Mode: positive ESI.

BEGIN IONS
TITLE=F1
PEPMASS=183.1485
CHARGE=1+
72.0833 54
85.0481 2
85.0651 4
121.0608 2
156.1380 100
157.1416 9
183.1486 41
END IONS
Ion C10H19N2O+, likely [M+H]+ of C10H18N2O; structure open. Estimated probability 0.97. Observed at 5.4 min.
Structure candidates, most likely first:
- N-(1-cyano-2-methylpropyl)-3-methylbutanamide, CC(C)CC(=O)NC(C#N)C(C)C as [M+H]+ 0.08
- Valrocemide, CCCC(CCC)C(=O)NCC(N)=O as [M+H-H2O]+ 0.04
- N-(1-cyano-2-methylpropyl)-2,2-dimethylpropanamide, CC(C)C(C#N)NC(=O)C(C)(C)C as [M+H]+ 0.04
- not listed 0.84
Annotated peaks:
- 85.0651 C5H9O+ (C5H10N2 lost)
- 156.1380 C9H18NO+ (HCN lost)
- 183.1486 C10H19N2O+ (precursor)

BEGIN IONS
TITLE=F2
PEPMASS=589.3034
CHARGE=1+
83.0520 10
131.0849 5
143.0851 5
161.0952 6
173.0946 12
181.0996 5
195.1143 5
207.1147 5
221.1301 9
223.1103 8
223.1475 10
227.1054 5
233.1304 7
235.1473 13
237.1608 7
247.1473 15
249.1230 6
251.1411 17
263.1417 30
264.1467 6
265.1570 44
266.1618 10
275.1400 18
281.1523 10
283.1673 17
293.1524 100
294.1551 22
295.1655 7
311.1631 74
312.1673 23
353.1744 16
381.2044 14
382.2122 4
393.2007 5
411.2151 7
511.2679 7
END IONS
Composition C32H45O10+; not identified further. Another ion of the same compound would help confirm this. Estimated probability 0.94. Observed at 5.4 min.
Annotated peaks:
- 131.0849 C10H11+
- 143.0851 C11H11+
- 161.0952 C11H13O+
- 173.0946 C12H13O+
- 181.0996 C14H13+
- 195.1143 C15H15+
- 207.1147 C16H15+
- 221.1301 C17H17+
- 223.1103 C16H15O+
- 223.1475 C17H19+
- 227.1054 C15H15O2+
- 233.1304 C18H17+
- 235.1473 C18H19+
- 237.1608 C18H21+
- 247.1473 C19H19+
- 251.1411 C18H19O+
- 263.1417 C19H19O+
- 265.1570 C19H21O+
- 275.1400 C20H19O+
- 281.1523 C19H21O2+
- 283.1673 C19H23O2+
- 293.1524 C20H21O2+
- 295.1655 C20H23O2+
- 311.1631 C20H23O3+
- 353.1744 C22H25O4+
- 381.2044 C24H29O4+
- 393.2007 C25H29O4+
- 411.2151 C25H31O5+
- 511.2679 C30H39O7+ (C2H6O3 lost)

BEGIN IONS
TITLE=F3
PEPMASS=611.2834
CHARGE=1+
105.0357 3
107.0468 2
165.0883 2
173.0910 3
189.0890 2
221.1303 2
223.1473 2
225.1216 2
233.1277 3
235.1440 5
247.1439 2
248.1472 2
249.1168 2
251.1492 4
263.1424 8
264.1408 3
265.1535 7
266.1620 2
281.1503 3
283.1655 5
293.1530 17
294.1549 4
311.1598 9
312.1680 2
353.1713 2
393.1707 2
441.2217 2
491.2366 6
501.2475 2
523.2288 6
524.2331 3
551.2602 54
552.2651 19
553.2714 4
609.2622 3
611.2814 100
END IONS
Ion C32H44NaO10+, likely [M+Na]+ of C32H44O10; structure open. Estimated probability 0.95. Observed at 5.4 min.
Annotated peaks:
- 251.1492 C11H23O6+
- 265.1535 C17H22NaO+
- 311.1598 C18H24NaO3+
- 551.2602 C30H40NaO8+ (C2H4O2 lost)
- 611.2814 C32H44NaO10+ (precursor)

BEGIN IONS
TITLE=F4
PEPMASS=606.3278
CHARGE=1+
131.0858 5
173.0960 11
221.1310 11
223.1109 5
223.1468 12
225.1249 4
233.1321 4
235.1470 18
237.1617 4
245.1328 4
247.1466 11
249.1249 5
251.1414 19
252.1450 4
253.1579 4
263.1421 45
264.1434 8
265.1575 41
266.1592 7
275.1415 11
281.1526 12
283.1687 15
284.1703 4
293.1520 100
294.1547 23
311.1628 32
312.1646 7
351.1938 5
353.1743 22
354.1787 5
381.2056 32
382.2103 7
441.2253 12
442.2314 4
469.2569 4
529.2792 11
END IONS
Ion C32H48NO10+, likely [M+NH4]+ of C32H44O10; structure open. Estimated probability 0.99. Observed at 5.4 min.
Annotated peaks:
- 131.0858 C10H11+
- 173.0960 C12H13O+
- 221.1310 C17H17+
- 223.1109 C16H15O+
- 223.1468 C17H19+
- 233.1321 C18H17+
- 235.1470 C18H19+
- 245.1328 C19H17+
- 247.1466 C19H19+
- 249.1249 C18H17O+
- 251.1414 C18H19O+
- 253.1579 C18H21O+
- 263.1421 C19H19O+
- 265.1575 C19H21O+
- 275.1415 C20H19O+
- 281.1526 C19H21O2+
- 283.1687 C19H23O2+
- 293.1520 C20H21O2+
- 311.1628 C20H23O3+
- 351.1938 C23H27O3+
- 353.1743 C22H25O4+
- 381.2056 C24H29O4+
- 441.2253 C26H33O6+
- 529.2792 C30H41O8+ (C2H7NO2 lost)

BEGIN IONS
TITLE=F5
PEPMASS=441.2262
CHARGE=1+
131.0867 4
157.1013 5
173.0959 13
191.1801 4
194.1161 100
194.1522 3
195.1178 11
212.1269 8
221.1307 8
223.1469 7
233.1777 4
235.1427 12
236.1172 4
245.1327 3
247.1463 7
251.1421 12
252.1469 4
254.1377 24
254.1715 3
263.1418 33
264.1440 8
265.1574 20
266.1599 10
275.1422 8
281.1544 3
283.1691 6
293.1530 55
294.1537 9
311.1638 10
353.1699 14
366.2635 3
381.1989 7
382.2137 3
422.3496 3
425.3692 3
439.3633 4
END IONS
Composition C26H33O6+; not identified further. Estimated probability 0.97. Observed at 5.5 min.
Annotated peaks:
- 157.1013 C12H13+
- 173.0959 C12H13O+
- 221.1307 C17H17+
- 223.1469 C17H19+
- 247.1463 C19H19+
- 251.1421 C18H19O+
- 263.1418 C19H19O+
- 265.1574 C19H21O+
- 275.1422 C20H19O+
- 283.1691 C19H23O2+
- 293.1530 C20H21O2+
- 311.1638 C20H23O3+

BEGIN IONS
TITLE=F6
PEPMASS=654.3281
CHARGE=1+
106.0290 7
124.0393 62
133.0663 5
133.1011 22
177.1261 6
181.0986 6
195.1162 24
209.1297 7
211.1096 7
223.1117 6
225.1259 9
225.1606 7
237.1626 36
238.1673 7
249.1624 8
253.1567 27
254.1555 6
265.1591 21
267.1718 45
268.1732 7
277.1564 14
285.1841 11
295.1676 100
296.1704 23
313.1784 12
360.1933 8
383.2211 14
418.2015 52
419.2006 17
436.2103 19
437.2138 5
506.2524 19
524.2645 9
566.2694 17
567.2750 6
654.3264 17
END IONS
Ion C36H48NO10+, likely [M+H]+ of C36H47NO10; structure open. Estimated probability 0.90. Observed at 5.5 min.
Annotated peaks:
- 106.0290 C6H4NO+
- 124.0393 C6H6NO2+
- 133.0663 C9H9O+
- 133.1011 C10H13+
- 177.1261 C12H17O+
- 195.1162 C15H15+
- 209.1297 C16H17+
- 211.1096 C15H15O+
- 223.1117 C16H15O+
- 225.1259 C16H17O+
- 237.1626 C18H21+
- 249.1624 C19H21+
- 253.1567 C18H21O+
- 254.1555 C17H20NO+
- 265.1591 C19H21O+
- 267.1718 C19H23O+
- 277.1564 C20H21O+
- 285.1841 C19H25O2+
- 295.1676 C20H23O2+
- 313.1784 C20H25O3+
- 360.1933 C24H26NO2+
- 383.2211 C24H31O4+
- 436.2103 C26H30NO5+
- 506.2524 C30H36NO6+
- 524.2645 C30H38NO7+
- 566.2694 C32H40NO8+ (C4H8O2 lost)
- 654.3264 C36H48NO10+ (precursor)

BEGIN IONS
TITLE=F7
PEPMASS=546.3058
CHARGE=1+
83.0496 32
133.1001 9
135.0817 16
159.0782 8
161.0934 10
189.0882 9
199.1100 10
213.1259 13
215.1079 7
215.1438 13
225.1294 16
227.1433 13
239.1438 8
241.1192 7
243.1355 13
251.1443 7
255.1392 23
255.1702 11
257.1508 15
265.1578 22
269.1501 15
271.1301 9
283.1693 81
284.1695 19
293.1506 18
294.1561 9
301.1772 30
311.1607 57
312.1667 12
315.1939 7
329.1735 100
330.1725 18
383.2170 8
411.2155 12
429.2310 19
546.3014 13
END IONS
Ion C30H44NO8+, likely [M+NH4]+ of C30H40O8; structure open. Estimated probability 0.92. Observed at 5.6 min.
Annotated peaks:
- 83.0496 C5H7O+
- 133.1001 C10H13+
- 135.0817 C9H11O+
- 199.1100 C14H15O+
- 213.1259 C15H17O+
- 215.1079 C14H15O2+
- 215.1438 C15H19O+
- 225.1294 C16H17O+
- 227.1433 C16H19O+
- 239.1438 C17H19O+
- 241.1192 C16H17O2+
- 243.1355 C16H19O2+
- 251.1443 C18H19O+
- 255.1392 C17H19O2+
- 257.1508 C17H21O2+
- 265.1578 C19H21O+
- 269.1501 C18H21O2+
- 271.1301 C17H19O3+
- 283.1693 C19H23O2+
- 284.1695 C11H26NO7+
- 293.1506 C20H21O2+
- 301.1772 C19H25O3+
- 311.1607 C20H23O3+
- 315.1939 C20H27O3+
- 329.1735 C20H25O4+
- 330.1725 C19H24NO4+
- 383.2170 C24H31O4+
- 411.2155 C25H31O5+
- 546.3014 C30H44NO8+ (precursor)

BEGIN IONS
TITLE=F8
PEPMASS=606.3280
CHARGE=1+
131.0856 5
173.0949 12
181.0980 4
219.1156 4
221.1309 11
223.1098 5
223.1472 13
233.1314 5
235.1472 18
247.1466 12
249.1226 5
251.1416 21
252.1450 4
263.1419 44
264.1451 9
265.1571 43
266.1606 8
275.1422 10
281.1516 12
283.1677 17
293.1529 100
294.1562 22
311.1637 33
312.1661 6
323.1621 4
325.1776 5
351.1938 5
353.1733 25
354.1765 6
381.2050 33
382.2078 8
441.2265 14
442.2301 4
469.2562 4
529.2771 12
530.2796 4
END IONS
Ion C32H48NO10+, likely [M+NH4]+ of C32H44O10; structure open. Estimated probability 0.99. Observed at 5.6 min.
Annotated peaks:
- 131.0856 C10H11+
- 173.0949 C12H13O+
- 219.1156 C17H15+
- 221.1309 C17H17+
- 223.1098 C16H15O+
- 223.1472 C17H19+
- 233.1314 C18H17+
- 235.1472 C18H19+
- 247.1466 C19H19+
- 251.1416 C18H19O+
- 263.1419 C19H19O+
- 265.1571 C19H21O+
- 275.1422 C20H19O+
- 281.1516 C19H21O2+
- 283.1677 C19H23O2+
- 293.1529 C20H21O2+
- 311.1637 C20H23O3+
- 325.1776 C21H25O3+
- 351.1938 C23H27O3+
- 353.1733 C22H25O4+
- 381.2050 C24H29O4+
- 441.2265 C26H33O6+
- 469.2562 C28H37O6+
- 529.2771 C30H41O8+ (C2H7NO2 lost)

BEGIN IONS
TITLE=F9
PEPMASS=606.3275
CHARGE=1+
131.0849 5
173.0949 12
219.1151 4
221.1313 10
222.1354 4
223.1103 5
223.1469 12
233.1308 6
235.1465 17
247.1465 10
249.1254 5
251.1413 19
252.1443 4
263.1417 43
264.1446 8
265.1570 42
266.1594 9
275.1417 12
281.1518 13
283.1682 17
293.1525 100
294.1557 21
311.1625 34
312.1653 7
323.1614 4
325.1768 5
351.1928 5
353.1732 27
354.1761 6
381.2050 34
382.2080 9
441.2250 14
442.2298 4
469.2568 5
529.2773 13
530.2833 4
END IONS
Ion C32H48NO10+, likely [M+NH4]+ of C32H44O10; structure open. Estimated probability 0.99. Observed at 5.6 min.
Annotated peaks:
- 131.0849 C10H11+
- 173.0949 C12H13O+
- 221.1313 C17H17+
- 223.1103 C16H15O+
- 223.1469 C17H19+
- 233.1308 C18H17+
- 235.1465 C18H19+
- 247.1465 C19H19+
- 249.1254 C18H17O+
- 251.1413 C18H19O+
- 263.1417 C19H19O+
- 265.1570 C19H21O+
- 275.1417 C20H19O+
- 281.1518 C19H21O2+
- 283.1682 C19H23O2+
- 293.1525 C20H21O2+
- 311.1625 C20H23O3+
- 325.1768 C21H25O3+
- 351.1928 C23H27O3+
- 353.1732 C22H25O4+
- 381.2050 C24H29O4+
- 441.2250 C26H33O6+
- 469.2568 C28H37O6+
- 529.2773 C30H41O8+ (C2H7NO2 lost)

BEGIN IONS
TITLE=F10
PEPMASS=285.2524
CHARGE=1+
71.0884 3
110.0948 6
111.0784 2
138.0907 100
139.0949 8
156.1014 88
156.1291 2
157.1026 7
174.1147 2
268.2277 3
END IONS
Ion C16H33N2O2+, likely [M+NH4]+ of C16H29NO2; structure open. Estimated probability 0.94. Observed at 5.7 min.
Structure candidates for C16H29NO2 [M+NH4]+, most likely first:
- CCCCCCCCOC(=O)CCCCCCC#N (in silico) 0.14
- CCCCC(CC)COC(=O)CCCCCCC#N (in silico) 0.05
- not listed 0.81
Annotated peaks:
- 110.0948 C7H12N+
- 138.0907 C8H12NO+
- 156.1014 C8H14NO2+

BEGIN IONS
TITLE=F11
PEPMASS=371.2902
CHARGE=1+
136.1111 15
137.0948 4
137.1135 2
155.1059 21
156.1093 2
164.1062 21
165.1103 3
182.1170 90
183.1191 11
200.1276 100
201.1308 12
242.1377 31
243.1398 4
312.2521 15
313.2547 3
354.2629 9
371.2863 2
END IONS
Composition C20H39N2O4+; not identified further. Likely class: Fatty Acyls. Estimated probability 1.00. Observed at 5.9 min.
Annotated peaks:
- 136.1111 C9H14N+
- 155.1059 C9H15O2+
- 164.1062 C10H14NO+
- 182.1170 C10H16NO2+
- 200.1276 C10H18NO3+
- 242.1377 C12H20NO4+
- 312.2521 C18H34NO3+ (C2H5NO lost)
- 354.2629 C20H36NO4+ (NH3 lost)
- 371.2863 C20H39N2O4+ (precursor)

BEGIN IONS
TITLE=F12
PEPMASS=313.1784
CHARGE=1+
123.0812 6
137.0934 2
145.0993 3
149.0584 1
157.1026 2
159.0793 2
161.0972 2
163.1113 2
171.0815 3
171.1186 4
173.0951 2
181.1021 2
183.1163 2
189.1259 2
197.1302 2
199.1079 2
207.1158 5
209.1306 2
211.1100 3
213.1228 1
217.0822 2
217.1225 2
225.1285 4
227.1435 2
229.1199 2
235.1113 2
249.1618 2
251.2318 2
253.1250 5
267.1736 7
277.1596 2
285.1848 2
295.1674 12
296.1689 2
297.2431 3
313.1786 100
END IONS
Ion formula probably C20H25O3+. Estimated probability 0.76. Observed at 6.0 min.
Annotated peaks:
- 123.0812 C8H11O+
- 145.0993 C11H13+
- 149.0584 C9H9O2+
- 157.1026 C12H13+
- 159.0793 C11H11O+
- 161.0972 C11H13O+
- 163.1113 C11H15O+
- 171.0815 C12H11O+
- 171.1186 C13H15+
- 173.0951 C12H13O+
- 181.1021 C14H13+
- 183.1163 C14H15+
- 189.1259 C13H17O+
- 197.1302 C15H17+
- 207.1158 C16H15+
- 209.1306 C16H17+
- 211.1100 C15H15O+
- 217.1225 C14H17O2+ (C6H8O lost)
- 225.1285 C16H17O+ (C4H8O2 lost)
- 227.1435 C16H19O+ (C4H6O2 lost)
- 229.1199 C15H17O2+ (C5H8O lost)
- 235.1113 C17H15O+ (C3H10O2 lost)
- 249.1618 C19H21+ (CH2O2 + H2O lost)
- 267.1736 C19H23O+ (CH2O2 lost)
- 277.1596 C20H21O+ (2 H2O lost)
- 285.1848 C19H25O2+ (CO lost)
- 295.1674 C20H23O2+ (H2O lost)
- 313.1786 C20H25O3+ (precursor)

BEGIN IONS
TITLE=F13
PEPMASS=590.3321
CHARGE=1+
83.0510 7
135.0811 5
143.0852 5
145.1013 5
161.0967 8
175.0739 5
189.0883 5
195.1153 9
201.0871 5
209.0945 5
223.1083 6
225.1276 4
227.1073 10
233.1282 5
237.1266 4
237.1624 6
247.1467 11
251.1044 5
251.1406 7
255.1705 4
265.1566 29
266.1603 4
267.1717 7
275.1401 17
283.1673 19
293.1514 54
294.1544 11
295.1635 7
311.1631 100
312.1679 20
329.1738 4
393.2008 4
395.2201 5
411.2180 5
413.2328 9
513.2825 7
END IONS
Ion C32H48NO9+, likely [M+NH4]+ of C32H44O9; structure open. Estimated probability 0.99. Observed at 6.0 min.
Annotated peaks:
- 135.0811 C9H11O+
- 143.0852 C11H11+
- 145.1013 C11H13+
- 161.0967 C11H13O+
- 175.0739 C11H11O2+
- 195.1153 C15H15+
- 209.0945 C15H13O+
- 225.1276 C16H17O+
- 227.1073 C15H15O2+
- 237.1266 C17H17O+
- 237.1624 C18H21+
- 247.1467 C19H19+
- 251.1044 C17H15O2+
- 251.1406 C18H19O+
- 265.1566 C19H21O+
- 267.1717 C19H23O+
- 275.1401 C20H19O+
- 283.1673 C19H23O2+
- 293.1514 C20H21O2+
- 311.1631 C20H23O3+
- 329.1738 C20H25O4+
- 395.2201 C25H31O4+
- 411.2180 C25H31O5+
- 413.2328 C25H33O5+
- 513.2825 C30H41O7+ (C2H7NO2 lost)

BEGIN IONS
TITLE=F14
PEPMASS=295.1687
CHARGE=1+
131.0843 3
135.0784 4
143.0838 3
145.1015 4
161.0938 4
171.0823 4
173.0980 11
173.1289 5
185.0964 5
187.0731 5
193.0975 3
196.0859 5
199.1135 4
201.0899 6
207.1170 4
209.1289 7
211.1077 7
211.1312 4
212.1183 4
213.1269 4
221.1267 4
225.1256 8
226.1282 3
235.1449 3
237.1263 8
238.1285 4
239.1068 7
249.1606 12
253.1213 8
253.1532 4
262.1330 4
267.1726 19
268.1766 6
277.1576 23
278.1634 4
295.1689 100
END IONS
Composition C20H23O2+; not identified further. Estimated probability 0.98. Observed at 6.1 min.
Annotated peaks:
- 131.0843 C10H11+
- 135.0784 C9H11O+
- 143.0838 C11H11+
- 145.1015 C11H13+
- 185.0964 C13H13O+
- 187.0731 C12H11O2+
- 199.1135 C14H15O+ (C6H8O lost)
- 201.0899 C13H13O2+ (C7H10 lost)
- 207.1170 C16H15+ (C4H8O2 lost)
- 213.1269 C15H17O+ (C5H6O lost)
- 225.1256 C16H17O+ (C4H6O lost)
- 237.1263 C17H17O+ (C3H6O lost)
- 239.1068 C16H15O2+ (C4H8 lost)
- 249.1606 C19H21+ (CH2O2 lost)
- 253.1213 C17H17O2+ (C3H6 lost)
- 267.1726 C19H23O+ (CO lost)
- 277.1576 C20H21O+ (H2O lost)
- 295.1689 C20H23O2+ (precursor)

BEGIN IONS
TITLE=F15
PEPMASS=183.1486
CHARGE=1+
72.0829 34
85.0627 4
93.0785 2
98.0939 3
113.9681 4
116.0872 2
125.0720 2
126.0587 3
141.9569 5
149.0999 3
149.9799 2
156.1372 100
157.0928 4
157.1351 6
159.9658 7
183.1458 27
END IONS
Ion C10H19N2O+, likely [M+H]+ of C10H18N2O; structure open. Estimated probability 0.96. Observed at 6.1 min.
Structure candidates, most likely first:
- N-(1-cyano-2-methylpropyl)-3-methylbutanamide, CC(C)CC(=O)NC(C#N)C(C)C as [M+H]+ 0.08
- Valrocemide, CCCC(CCC)C(=O)NCC(N)=O as [M+H-H2O]+ 0.04
- N-(1-cyano-2-methylpropyl)-2,2-dimethylpropanamide, CC(C)C(C#N)NC(=O)C(C)(C)C as [M+H]+ 0.04
- not listed 0.84
Annotated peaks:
- 156.1372 C9H18NO+ (HCN lost)
- 157.1351 C8H17N2O+ (C2H2 lost)

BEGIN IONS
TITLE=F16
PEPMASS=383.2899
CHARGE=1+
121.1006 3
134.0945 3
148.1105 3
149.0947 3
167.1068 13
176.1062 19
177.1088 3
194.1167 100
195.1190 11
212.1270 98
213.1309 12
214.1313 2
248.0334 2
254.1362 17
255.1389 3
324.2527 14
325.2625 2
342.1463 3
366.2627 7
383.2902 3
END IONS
Ion C21H39N2O4+, likely [M+NH4]+ of C21H35NO4; structure open. Estimated probability 0.95. Observed at 6.3 min.
Annotated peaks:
- 167.1068 C10H15O2+
- 176.1062 C11H14NO+
- 194.1167 C11H16NO2+
- 212.1270 C11H18NO3+
- 254.1362 C13H20NO4+
- 324.2527 C19H34NO3+ (C2H5NO lost)
- 366.2627 C21H36NO4+ (NH3 lost)
- 383.2902 C21H39N2O4+ (precursor)

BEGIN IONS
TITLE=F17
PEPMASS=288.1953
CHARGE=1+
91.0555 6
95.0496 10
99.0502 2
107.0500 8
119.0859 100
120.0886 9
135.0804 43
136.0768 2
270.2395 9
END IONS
Ion C18H26NO2+, likely [M+NH4]+ of C18H22O2; structure open. Likely class: Benzene and substituted derivatives. Estimated probability 0.97. Observed at 6.4 min.
Structure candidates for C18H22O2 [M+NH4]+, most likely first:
- Dicumyl peroxide, CC(C)(OOC(C)(C)c1ccccc1)c1ccccc1 0.10
- not listed 0.90
Annotated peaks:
- 91.0555 C7H7+
- 95.0496 C6H7O+
- 107.0500 C7H7O+
- 119.0859 C9H11+
- 135.0804 C9H11O+

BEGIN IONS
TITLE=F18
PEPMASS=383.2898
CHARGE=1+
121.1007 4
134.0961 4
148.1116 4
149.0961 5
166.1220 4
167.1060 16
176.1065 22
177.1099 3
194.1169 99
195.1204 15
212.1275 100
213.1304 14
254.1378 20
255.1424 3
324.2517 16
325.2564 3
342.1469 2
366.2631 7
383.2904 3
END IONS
Ion C21H39N2O4+, likely [M+NH4]+ of C21H35NO4; structure open. Estimated probability 0.96. Observed at 6.4 min.
Annotated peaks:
- 148.1116 C10H14N+
- 149.0961 C10H13O+
- 167.1060 C10H15O2+
- 176.1065 C11H14NO+
- 194.1169 C11H16NO2+
- 212.1275 C11H18NO3+
- 254.1378 C13H20NO4+
- 324.2517 C19H34NO3+ (C2H5NO lost)
- 366.2631 C21H36NO4+ (NH3 lost)
- 383.2904 C21H39N2O4+ (precursor)

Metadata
Species: Euphorbia segetalis
MS platform: Maxis II q-TOF
Preparation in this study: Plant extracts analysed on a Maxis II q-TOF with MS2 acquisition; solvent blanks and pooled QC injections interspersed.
Material: stem
Project: Various plant parts
